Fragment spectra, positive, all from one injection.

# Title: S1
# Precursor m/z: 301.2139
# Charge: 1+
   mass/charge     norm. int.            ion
       301.216            100 C20H29O2+ (precursor)
       257.237             10
       256.215             10
       255.211             40 C19H27+ loss of CH2O2
       213.165             13 C16H21+ loss of C4H8O2
       205.122              8 C13H17O2+ loss of C7H12
       201.165             13      C15H21+
       194.123              8
       193.122              9    C12H17O2+
       185.136              8
       179.105             11    C11H15O2+
       173.132              8      C13H17+
       171.117             13      C13H15+
       159.118              8      C12H15+
       133.104             16
       123.119             11
       121.100             10       C9H13+
       109.101             10       C8H13+
Interpretation: Composition C20H29O2+; not identified further. Estimated probability 0.96. RT 5.5 min.

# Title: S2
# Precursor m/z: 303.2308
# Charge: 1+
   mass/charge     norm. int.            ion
       303.232            100 C20H31O2+ (precursor)
       301.220             38
       259.245             14 C19H31+ loss of CO2
       258.228             16
       257.228             75 C19H29+ loss of CH2O2
       255.212             12 C19H27+ loss of CH4O2
       252.135             16
       247.165             17
       215.185             18
       196.113             13
       193.121             23    C12H17O2+
       173.134             19      C13H17+
       159.116             16      C12H15+
       149.132             25      C11H17+
       133.100             17      C10H13+
       123.117             25       C9H15+
       109.121             11
       107.084             27       C8H11+
Interpretation: Composition C20H31O2+; not identified further. Estimated probability 0.98. RT 5.5 min.

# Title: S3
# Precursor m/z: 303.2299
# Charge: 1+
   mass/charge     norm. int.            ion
       303.231            100 C20H31O2+ (precursor)
       301.223             11
       285.218             26 C20H29O+ loss of H2O
       259.245              7
       258.236             10
       257.227             33 C19H29+ loss of CH2O2
       255.207              9
       209.118             11
       201.164             10      C15H21+
       193.120             15    C12H17O2+
       179.106             12    C11H15O2+
       173.134              9      C13H17+
       159.118             10      C12H15+
       147.115              9      C11H15+
       135.113             15
       123.115             20       C9H15+
       121.100             18       C9H13+
       109.102              8       C8H13+
Interpretation: Composition C20H31O2+; not identified further. Class: Prenol lipids. Estimated probability 0.99. RT 5.7 min.

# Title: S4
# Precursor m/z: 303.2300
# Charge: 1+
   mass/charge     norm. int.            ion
       301.218             26
       285.224             14 C20H29O+ loss of H2O
       258.229             30
       257.227            100 C19H29+ loss of CH2O2
       255.209             12 C19H27+ loss of CH4O2
       201.167             18
       193.124             16    C12H17O2+
       173.132              9      C13H17+
       167.103             14
       159.116             11      C12H15+
       149.132             36      C11H17+
       145.117              9
       139.110             10      C9H15O+
       135.116             17      C10H15+
       123.119             21
       121.103             11
       109.105             13
        91.052              9        C7H7+
Interpretation: Composition C20H31O2+; not identified further. Class: Prenol lipids. Estimated probability 0.99. RT 5.9 min.

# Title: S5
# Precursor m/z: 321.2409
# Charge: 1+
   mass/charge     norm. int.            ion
       321.242             92 C20H33O3+ (precursor)
       304.241             21
       303.232            100 C20H31O2+ loss of H2O
       285.221             25 C20H29O+ loss of 2 H2O
       275.238             83 C19H31O+ loss of CH2O2
       274.222             21
       273.221             32 C19H29O+ loss of CH4O2
       258.228             26
       257.224             94 C19H29+ loss of CH2O2 + H2O
       256.216             16
       255.210             22 C19H27+ loss of CH6O3
       247.172             35
       219.137             17    C14H19O2+
       201.165             28      C15H21+
       189.161             19
       173.134             17      C13H17+
       149.133             34      C11H17+
       106.071             17
Interpretation: Composition C20H33O3+; not identified further. Estimated probability 1.00. RT 6.2 min.

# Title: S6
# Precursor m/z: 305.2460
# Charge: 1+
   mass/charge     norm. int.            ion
       305.249            100 C20H33O2+ (precursor)
       287.237             14 C20H31O+ loss of H2O
       269.230              8
       260.247             15
       259.242             92 C19H31+ loss of CH2O2
       203.177              7
       189.167              3
       185.134              4
       177.166              4
       175.141              3
       161.133              4      C12H17+
       149.134              9      C11H17+
       147.117              3
       135.117              5      C10H15+
       133.101              3
       123.119              7       C9H15+
       109.099              5       C8H13+
        97.100              3
Interpretation: Composition C20H33O2+; not identified further. Estimated probability 0.99. RT 7.3 min.

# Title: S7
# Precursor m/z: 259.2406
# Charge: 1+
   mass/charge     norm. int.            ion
       259.242            100 C19H31+ (precursor)
       203.180              7 C15H23+ loss of C4H8
       189.164              7 C14H21+ loss of C5H10
       178.169              3
       177.165             13 C13H21+ loss of C6H10
       175.149              1 C13H19+ loss of C6H12
       164.152              3
       163.147             16 C12H19+ loss of C7H12
       149.134              4
       135.118              7      C10H15+
       125.132              2       C9H17+
       123.118              2       C9H15+
       121.102              4       C9H13+
       109.101              5       C8H13+
        97.099              3
        95.085              2       C7H11+
        93.069              2        C7H9+
        81.072              1
Interpretation: Composition C19H31+; not identified further. Estimated probability 0.99. RT 7.3 min.

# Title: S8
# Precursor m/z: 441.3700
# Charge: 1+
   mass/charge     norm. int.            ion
       441.368             93 C30H49O2+ (precursor)
       439.327             35
       438.324             23
       425.378             31
       424.365             20
       423.362            100 C30H47O+ loss of H2O
       411.357             30 C29H47O+ loss of CH2O
       247.203             12     C17H27O+
       231.206             12
       217.194             29      C16H25+
       215.177             14      C16H23+
       203.180             53      C15H23+
       191.180             29      C14H23+
       177.163             34      C13H21+
       149.132             17      C11H17+
       135.120             14
       107.086             14       C8H11+
        95.086             17       C7H11+
Interpretation: Composition C30H49O2+; not identified further. Estimated probability 0.99. RT 7.8 min.

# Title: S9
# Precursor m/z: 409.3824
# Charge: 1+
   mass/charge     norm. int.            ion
       409.384            100 C30H49+ (precursor)
       271.246              5
       259.239              4      C19H31+
       257.227              5      C19H29+
       231.210              6      C17H27+
       217.196             11      C16H25+
       205.194             13      C15H25+
       203.180             10      C15H23+
       192.183              5
       191.180             25      C14H23+
       189.164              8      C14H21+
       163.148              7      C12H19+
       149.132              5      C11H17+
       137.134              5      C10H17+
       123.117              6       C9H15+
       121.102              5       C9H13+
       109.101             11       C8H13+
        95.085              8       C7H11+
Interpretation: Composition C30H49+; not identified further. Estimated probability 1.00. RT 7.9 min.

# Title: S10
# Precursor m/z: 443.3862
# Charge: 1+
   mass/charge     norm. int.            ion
       443.390            100 C30H51O2+ (precursor)
       441.376             21
       426.381             19
       425.379             47 C30H49O+ loss of H2O
       407.370             21 C30H47+ loss of 2 H2O
       325.286             21      C24H37+
       317.284             17     C22H37O+
       231.208             17      C17H27+
       217.201             16
       203.182             28
       201.167             22
       191.179             25      C14H23+
       189.163             22      C14H21+
       149.133             17      C11H17+
       147.117             28      C11H15+
       137.133             14      C10H17+
       109.102             48       C8H13+
       107.083             18
Interpretation: Composition C30H51O2+; not identified further. Estimated probability 0.99. RT 8.1 min.

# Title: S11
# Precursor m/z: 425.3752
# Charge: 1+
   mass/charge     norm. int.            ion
       425.376            100 C30H49O+ (precursor)
       423.362             36
       407.369             14 C30H47+ loss of H2O
       395.366             19 C29H47+ loss of CH2O
       245.192             27     C17H25O+
       231.169             13
       217.195             15      C16H25+
       213.162             18      C16H21+
       205.195             49      C15H25+
       203.179             18      C15H23+
       201.164             14      C15H21+
       189.162             13      C14H21+
       179.172             14
       137.132             17      C10H17+
       135.121             17
       123.116             16       C9H15+
       109.102             12       C8H13+
        95.084             22       C7H11+
Interpretation: Composition C30H49O+; not identified further. Estimated probability 1.00. RT 8.2 min.
Structure candidates, most likely first: Betulin, C=C(C)C1CCC2(CO)CCC3(C)C(CCC4C5(C)CCC(O)C(C)(C)C5CCC43C)C12 as [M+H-H2O]+: 0.16 | CC1=CCCC2C1(C)CCC1C2(C=O)CCC2(C)C3CCC(C(C)C)C3(C)CCC12C as [M+H]+: 0.05 | CC(C)C1CCC2C1(C)CCC1(C)C3CCC4C(C)(C)C(=O)CCC4(C)C3=CCC21C as [M+H]+: 0.04 | not listed: 0.75

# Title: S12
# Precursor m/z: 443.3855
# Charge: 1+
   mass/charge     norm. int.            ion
       443.391             82 C30H51O2+ (precursor)
       441.374             32
       426.378             21
       425.376            100 C30H49O+ loss of H2O
       423.360             25
       407.369             45 C30H47+ loss of 2 H2O
       368.340             22
       367.334             37 C27H43+ loss of C3H8O2
       235.202             23
       217.195             59      C16H25+
       203.173             22
       191.182             52
       163.149             42      C12H19+
       149.138             48
       147.116             30      C11H15+
       136.119             20
       133.101             32      C10H13+
        95.086             28       C7H11+
Interpretation: Composition C30H51O2+; not identified further. Class: Prenol lipids. Estimated probability 0.99. RT 8.2 min.
Structure candidates for C30H50O2 [M+H]+, most likely first: 3-epi-glochidiol, C=C(C)C1CCC2(C)CCC3(C)C(CCC4C5(C)C(O)CC(O)C(C)(C)C5CCC43C)C12: 0.05 | 16alpha-hydroxy-beta-amyrin, CC1(C)CCC2(C)C(O)CC3(C)C(=CCC4C5(C)CCC(O)C(C)(C)C5CCC43C)C2C1: 0.05 | not listed: 0.90

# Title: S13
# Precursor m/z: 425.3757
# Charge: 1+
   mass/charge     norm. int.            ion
       425.376            100 C30H49O+ (precursor)
       423.359             12
       408.369              9
       407.374              8
       245.190              8     C17H25O+
       231.174             15     C16H23O+
       219.206             14
       217.193             13      C16H25+
       205.195             22      C15H25+
       203.178              7      C15H23+
       201.164              7      C15H21+
       191.182              7
       189.165             10      C14H21+
       187.147              7      C14H19+
       177.173              7
       175.149              6      C13H19+
       121.098             12
       109.101              7       C8H13+
Interpretation: Composition C30H49O+; not identified further. Estimated probability 0.98. RT 8.2 min.
Structure candidates, most likely first: Uvaol, CC1CCC2(CO)CCC3(C)C(=CCC4C5(C)CCC(O)C(C)(C)C5CCC43C)C2C1C as [M+H-H2O]+: 0.07 | CC1CC2(C)C(CCC3(C)C2CC=C2C4C(C)C(C)CCC4(C)CCC23C)C(C)C1=O as [M+H]+: 0.03 | not listed: 0.90

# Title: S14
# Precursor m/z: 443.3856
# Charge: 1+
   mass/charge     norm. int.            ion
       441.375             28
       425.377            100 C30H49O+ loss of H2O
       424.381             22
       407.372             55
       385.350             40 C27H45O+ loss of C3H6O
       367.340             29
       299.274             72      C22H35+
       297.250             20
       257.228             21      C19H29+
       217.196             38      C16H25+
       213.165             19      C16H21+
       205.192             26      C15H25+
       203.192             31
       201.167             29
       191.179             54      C14H23+
       163.151             44
       161.135             26
       109.102             43       C8H13+
Interpretation: Composition C30H51O2+; not identified further. Estimated probability 0.95. RT 8.2 min.

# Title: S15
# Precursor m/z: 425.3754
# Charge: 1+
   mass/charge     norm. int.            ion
       425.379            100 C30H49O+ (precursor)
       407.364              9 C30H47+ loss of H2O
       315.272              5
       271.202              6     C19H27O+
       232.181              8
       231.172             18     C16H23O+
       219.213             10      C16H27+
       217.195              7      C16H25+
       205.197              9
       205.161              8
       203.180             11      C15H23+
       191.180              5      C14H23+
       163.150              8
       149.135              6
       145.101              5      C11H13+
       121.100              9       C9H13+
       109.101             15       C8H13+
        95.085              7       C7H11+
Interpretation: Composition C30H49O+; not identified further. Estimated probability 0.99. RT 8.2 min.

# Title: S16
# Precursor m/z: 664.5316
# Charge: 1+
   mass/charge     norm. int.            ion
       664.537             47 C36H74NO9+ (precursor)
       662.753              2
       662.439              3
       228.206             14
       227.201            100    C14H27O2+
Interpretation: Likely formula C36H70O9 ([M+NH4]+, ion C36H74NO9+). Estimated probability 0.90. RT 9.1 min.
Structure candidates for C36H70O9 [M+NH4]+, most likely first: CCCCCCCCCCCC(=O)OCCOCCOCCOCCOCCOCCOC(=O)CCCCCCCCCCC: 0.30 | not listed: 0.70

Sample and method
MS platform: maXis
Sample metadata: run type: blank
Dataset: skin swabs
Accession: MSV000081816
